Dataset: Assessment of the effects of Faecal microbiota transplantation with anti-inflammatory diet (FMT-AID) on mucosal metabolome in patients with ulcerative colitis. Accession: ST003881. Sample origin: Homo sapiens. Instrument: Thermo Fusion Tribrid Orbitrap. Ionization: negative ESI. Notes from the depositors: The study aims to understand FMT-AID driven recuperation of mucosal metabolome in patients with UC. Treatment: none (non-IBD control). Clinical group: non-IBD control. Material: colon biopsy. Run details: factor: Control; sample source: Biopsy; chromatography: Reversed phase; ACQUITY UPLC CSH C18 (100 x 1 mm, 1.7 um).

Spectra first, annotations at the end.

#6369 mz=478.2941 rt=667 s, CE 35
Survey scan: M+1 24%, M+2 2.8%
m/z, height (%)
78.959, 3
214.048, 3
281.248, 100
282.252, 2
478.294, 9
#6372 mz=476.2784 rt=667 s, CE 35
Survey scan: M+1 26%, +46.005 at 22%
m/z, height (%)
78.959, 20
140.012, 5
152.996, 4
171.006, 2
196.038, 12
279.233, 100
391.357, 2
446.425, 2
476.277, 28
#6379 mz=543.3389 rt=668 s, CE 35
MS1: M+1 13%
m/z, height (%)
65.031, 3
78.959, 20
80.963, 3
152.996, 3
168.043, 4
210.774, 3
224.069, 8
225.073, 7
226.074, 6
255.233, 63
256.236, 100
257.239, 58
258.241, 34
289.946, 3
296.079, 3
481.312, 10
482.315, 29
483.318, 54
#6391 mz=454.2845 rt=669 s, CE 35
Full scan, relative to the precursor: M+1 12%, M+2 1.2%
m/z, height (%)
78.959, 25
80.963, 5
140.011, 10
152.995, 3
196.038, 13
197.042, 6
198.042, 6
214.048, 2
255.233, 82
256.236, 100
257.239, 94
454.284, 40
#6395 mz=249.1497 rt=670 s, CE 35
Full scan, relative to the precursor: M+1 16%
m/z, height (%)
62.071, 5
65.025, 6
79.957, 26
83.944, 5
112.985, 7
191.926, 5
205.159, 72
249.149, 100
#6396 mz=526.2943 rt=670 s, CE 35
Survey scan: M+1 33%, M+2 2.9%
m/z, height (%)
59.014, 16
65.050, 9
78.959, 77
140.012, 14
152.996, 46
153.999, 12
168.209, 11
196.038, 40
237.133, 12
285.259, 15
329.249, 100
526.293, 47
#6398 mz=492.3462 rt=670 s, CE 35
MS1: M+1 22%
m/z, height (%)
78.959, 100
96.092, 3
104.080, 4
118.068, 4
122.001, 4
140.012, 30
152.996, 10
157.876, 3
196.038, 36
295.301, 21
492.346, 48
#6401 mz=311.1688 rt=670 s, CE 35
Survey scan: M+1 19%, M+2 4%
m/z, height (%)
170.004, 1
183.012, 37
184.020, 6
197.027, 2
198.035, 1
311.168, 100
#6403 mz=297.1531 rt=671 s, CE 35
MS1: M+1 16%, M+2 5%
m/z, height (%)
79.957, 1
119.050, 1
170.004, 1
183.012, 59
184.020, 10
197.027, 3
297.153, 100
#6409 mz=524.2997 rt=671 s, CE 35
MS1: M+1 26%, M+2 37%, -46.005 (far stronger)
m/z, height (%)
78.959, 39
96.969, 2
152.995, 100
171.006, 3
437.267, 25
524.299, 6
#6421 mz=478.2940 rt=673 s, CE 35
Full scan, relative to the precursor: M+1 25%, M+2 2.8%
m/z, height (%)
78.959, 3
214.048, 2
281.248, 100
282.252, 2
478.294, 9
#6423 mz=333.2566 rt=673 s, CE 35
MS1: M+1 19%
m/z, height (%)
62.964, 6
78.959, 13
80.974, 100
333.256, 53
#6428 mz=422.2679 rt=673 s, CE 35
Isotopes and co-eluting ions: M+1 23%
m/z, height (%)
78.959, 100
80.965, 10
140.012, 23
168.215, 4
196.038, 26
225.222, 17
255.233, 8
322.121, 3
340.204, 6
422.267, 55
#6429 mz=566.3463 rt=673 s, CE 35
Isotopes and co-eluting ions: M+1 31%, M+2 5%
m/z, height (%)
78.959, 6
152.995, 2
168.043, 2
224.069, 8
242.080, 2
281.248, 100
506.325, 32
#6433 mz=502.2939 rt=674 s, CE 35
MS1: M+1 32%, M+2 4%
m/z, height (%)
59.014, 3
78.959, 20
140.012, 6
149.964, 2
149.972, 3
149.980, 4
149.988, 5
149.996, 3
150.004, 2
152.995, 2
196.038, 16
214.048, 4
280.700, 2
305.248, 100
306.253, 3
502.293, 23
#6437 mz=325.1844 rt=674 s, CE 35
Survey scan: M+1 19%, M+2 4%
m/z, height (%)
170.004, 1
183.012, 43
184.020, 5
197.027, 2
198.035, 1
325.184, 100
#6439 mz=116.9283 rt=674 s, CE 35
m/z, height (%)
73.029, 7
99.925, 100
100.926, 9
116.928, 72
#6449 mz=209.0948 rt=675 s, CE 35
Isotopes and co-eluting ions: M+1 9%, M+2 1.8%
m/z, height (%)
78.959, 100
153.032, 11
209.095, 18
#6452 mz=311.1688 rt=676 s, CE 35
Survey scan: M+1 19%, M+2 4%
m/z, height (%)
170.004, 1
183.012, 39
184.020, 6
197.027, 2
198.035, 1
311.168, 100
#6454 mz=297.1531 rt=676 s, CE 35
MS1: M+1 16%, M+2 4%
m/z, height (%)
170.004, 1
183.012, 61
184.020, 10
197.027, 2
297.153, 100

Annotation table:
6369 (478.2941): LPE 18:1, C23H46NO7P, [M-H]-; lysophosphatidylethanolamine by its class-specific fragments. The chain is known only by its carbons and double bonds.
Peak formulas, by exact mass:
  m/z 478.294 C23H45NO7P- (precursor)
  m/z 281.248 C18H33O2-
6372 (476.2784): Lipid: LPE 18:2 (C23H44NO7P, [M-H]-).
Peak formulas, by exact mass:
  m/z 476.277 C23H43NO7P- (precursor)
  m/z 279.233 C18H31O2-
  m/z 196.038 C5H11NO5P-
  m/z 140.012 C2H7NO4P-
  m/z 78.959 O3P-
6379 (543.3389): Unknown.
6391 (454.2845): Unknown.
6395 (249.1497): C15H21O3-; most likely C15H22O3 as [M-H]-. No structure assigned. Confidence 0.98.
Structure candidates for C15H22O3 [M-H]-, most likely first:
  3,5-Di-Tert-Butyl-4-Hydroxybenzoic Acid, CC(C)(C)c1cc(C(=O)O)cc(C(C)(C)C)c1O: 0.24
  3,5-ditert-butyl-2-hydroxybenzoic acid, CC(C)(C)c1cc(C(=O)O)c(O)c(C(C)(C)C)c1: 0.06
  none of these: 0.70
Peak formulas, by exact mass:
  m/z 249.149 C15H21O3- (precursor)
  m/z 205.159 C14H21O- (loss of CO2)
  m/z 65.025 CH5O3-
6396 (526.2943): Lipid: LPE 22:5 (C27H46NO7P, [M-H]-). The chain is known only by its carbons and double bonds.
Peak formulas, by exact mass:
  m/z 526.293 C27H45NO7P- (precursor)
  m/z 285.259 C21H33-
  m/z 196.038 C5H11NO5P-
  m/z 152.996 C3H6O5P-
  m/z 140.012 C2H7NO4P-
  m/z 78.959 O3P-
  m/z 59.014 C2H3O2-
6398 (492.3462): Ion formula C25H51NO6P-; adduct and structure open. Confidence 1.00.
Peak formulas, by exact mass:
  m/z 492.346 C25H51NO6P- (precursor)
  m/z 295.301 C20H39O-
  m/z 196.038 C5H11NO5P-
  m/z 152.996 C3H6O5P-
  m/z 140.012 C2H7NO4P-
  m/z 78.959 O3P-
6401 (311.1688): C17H27O3S-; most likely C17H28O3S as [M-H]-. No structure assigned. Confidence 0.99.
Structure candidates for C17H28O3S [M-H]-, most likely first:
  4-undecan-3-ylbenzenesulfonic acid, CCCCCCCCC(CC)c1ccc(S(=O)(=O)O)cc1: 0.13
  4-undecan-6-ylbenzenesulfonic acid, CCCCCC(CCCCC)c1ccc(S(=O)(=O)O)cc1: 0.11
  C11-LAS, CCCCCCC(CCCC)c1ccc(S(=O)(=O)O)cc1: 0.07
  4-undecan-2-ylbenzenesulfonic acid, CCCCCCCCCC(C)c1ccc(S(=O)(=O)O)cc1: 0.07
  none of these: 0.62
Peak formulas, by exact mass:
  m/z 311.168 C17H27O3S- (precursor)
  m/z 197.027 C9H9O3S-
  m/z 184.020 C8H8O3S-•
  m/z 183.012 C8H7O3S-
6403 (297.1531): C16H25O3S-; most likely C16H26O3S as [M-H]-. No structure assigned. Class: Benzene and substituted derivatives. Confidence 1.00.
Structure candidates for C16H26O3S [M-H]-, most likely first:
  4-decan-3-ylbenzenesulfonic acid, CCCCCCCC(CC)c1ccc(S(=O)(=O)O)cc1: 0.19
  4-decan-2-ylbenzenesulfonic acid, CCCCCCCCC(C)c1ccc(S(=O)(=O)O)cc1: 0.07
  4-decylbenzenesulfonic acid, CCCCCCCCCCc1ccc(S(=O)(=O)O)cc1: 0.05
  4-decan-5-ylbenzenesulfonic acid, CCCCCC(CCCC)c1ccc(S(=O)(=O)O)cc1: 0.04
  C10-LAS, CCCCCCC(CCC)c1ccc(S(=O)(=O)O)cc1: 0.04
  none of these: 0.61
Peak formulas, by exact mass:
  m/z 297.153 C16H25O3S- (precursor)
  m/z 197.027 C9H9O3S-
  m/z 184.020 C8H8O3S-•
  m/z 183.012 C8H7O3S-
6409 (524.2997): [M-H]- of LPS 18:0, C24H48NO9P; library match, given at the level the spectrum supports. (lysophosphatidylserine).
Peak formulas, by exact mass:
  m/z 524.299 C24H47NO9P- (precursor)
  m/z 437.267 C21H42O7P- (loss of C3H5NO2)
  m/z 171.006 C3H8O6P-
  m/z 152.995 C3H6O5P-
  m/z 78.959 O3P-
6421 (478.2940): Lipid: LPE 18:1 (C23H46NO7P, [M-H]-). The chain is known only by its carbons and double bonds.
Peak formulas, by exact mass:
  m/z 478.294 C23H45NO7P- (precursor)
  m/z 281.248 C18H33O2-
6423 (333.2566): C18H38O3P-; most likely C18H39O3P as [M-H]-. No structure assigned.
Structure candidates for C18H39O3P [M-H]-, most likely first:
  CCCCCCCCCCCCCCCCCCO[PH](=O)O: 0.29
  octadecan-3-yl dihydrogen phosphite, CCCCCCCCCCCCCCCC(CC)OP(O)O: 0.03
  CC(C)CCCCCCCCCCCCCCCOP(O)O (in silico): 0.03
  none of these: 0.65
Peak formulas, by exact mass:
  m/z 333.256 C18H38O3P- (precursor)
  m/z 80.974 H2O3P-
  m/z 78.959 O3P-
6428 (422.2679): C20H41NO6P-; most likely C20H42NO6P as [M-H]-. No structure assigned. Class: Glycerophospholipids. Confidence 0.98.
Peak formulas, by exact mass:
  m/z 422.267 C20H41NO6P- (precursor)
  m/z 340.204 C18H31NO3P- (loss of C2H10O3)
  m/z 255.233 C16H31O2-
  m/z 225.222 C15H29O-
  m/z 196.038 C5H11NO5P-
  m/z 140.012 C2H7NO4P-
  m/z 78.959 O3P-
6429 (566.3463): Fragments are those of a lysophosphatidylcholine. Mass fits LPC 18:1, C26H52NO7P, as [M+HCOO]-. The chain is known only by its carbons and double bonds.
Peak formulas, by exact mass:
  m/z 506.325 C25H49NO7P- (loss of C2H4O2)
  m/z 281.248 C18H33O2-
  m/z 224.069 C7H15NO5P-
  m/z 78.959 O3P-
6433 (502.2939): [M-H]- of LPE 20:3, C25H46NO7P (rule-based lipid annotation).
Peak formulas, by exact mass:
  m/z 502.293 C25H45NO7P- (precursor)
  m/z 305.248 C20H33O2-
  m/z 214.048 C5H13NO6P-
  m/z 196.038 C5H11NO5P-
  m/z 140.012 C2H7NO4P-
  m/z 78.959 O3P-
6437 (325.1844): Ion formula C18H29O3S-; adduct and structure open. Class: Benzene and substituted derivatives. Confidence 1.00.
Peak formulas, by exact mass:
  m/z 325.184 C18H29O3S- (precursor)
  m/z 197.027 C9H9O3S-
  m/z 184.020 C8H8O3S-•
  m/z 183.012 C8H7O3S-
6439 (116.9283): No confident match or formula.
6449 (209.0948): C8H18O4P-; most likely C8H19O4P as [M-H]-. No structure assigned. Class: Organic phosphoric acids and derivatives.
Structure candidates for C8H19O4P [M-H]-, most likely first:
  Di-n-butyl phosphate, CCCCOP(=O)(O)OCCCC: 0.36
  Octyl dihydrogen phosphate, CCCCCCCCOP(=O)(O)O: 0.06
  none of these: 0.58
Peak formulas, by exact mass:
  m/z 209.095 C8H18O4P- (precursor)
  m/z 153.032 C4H10O4P- (loss of C4H8)
  m/z 78.959 O3P-
6452 (311.1688): C17H27O3S-; most likely C17H28O3S as [M-H]-. No structure assigned. Confidence 0.99.
Structure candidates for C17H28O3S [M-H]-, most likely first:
  4-undecan-3-ylbenzenesulfonic acid, CCCCCCCCC(CC)c1ccc(S(=O)(=O)O)cc1: 0.13
  4-undecan-6-ylbenzenesulfonic acid, CCCCCC(CCCCC)c1ccc(S(=O)(=O)O)cc1: 0.11
  C11-LAS, CCCCCCC(CCCC)c1ccc(S(=O)(=O)O)cc1: 0.07
  4-undecan-2-ylbenzenesulfonic acid, CCCCCCCCCC(C)c1ccc(S(=O)(=O)O)cc1: 0.07
  none of these: 0.62
Peak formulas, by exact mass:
  m/z 311.168 C17H27O3S- (precursor)
  m/z 197.027 C9H9O3S-
  m/z 184.020 C8H8O3S-•
  m/z 183.012 C8H7O3S-
6454 (297.1531): C16H25O3S-; most likely C16H26O3S as [M-H]-. No structure assigned. Class: Benzene and substituted derivatives. Confidence 1.00.
Structure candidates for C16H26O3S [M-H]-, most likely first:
  4-decan-3-ylbenzenesulfonic acid, CCCCCCCC(CC)c1ccc(S(=O)(=O)O)cc1: 0.19
  4-decan-2-ylbenzenesulfonic acid, CCCCCCCCC(C)c1ccc(S(=O)(=O)O)cc1: 0.07
  4-decylbenzenesulfonic acid, CCCCCCCCCCc1ccc(S(=O)(=O)O)cc1: 0.05
  4-decan-5-ylbenzenesulfonic acid, CCCCCC(CCCC)c1ccc(S(=O)(=O)O)cc1: 0.04
  C10-LAS, CCCCCCC(CCC)c1ccc(S(=O)(=O)O)cc1: 0.04
  none of these: 0.61
Peak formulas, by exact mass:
  m/z 297.153 C16H25O3S- (precursor)
  m/z 184.020 C8H8O3S-•
  m/z 183.012 C8H7O3S-
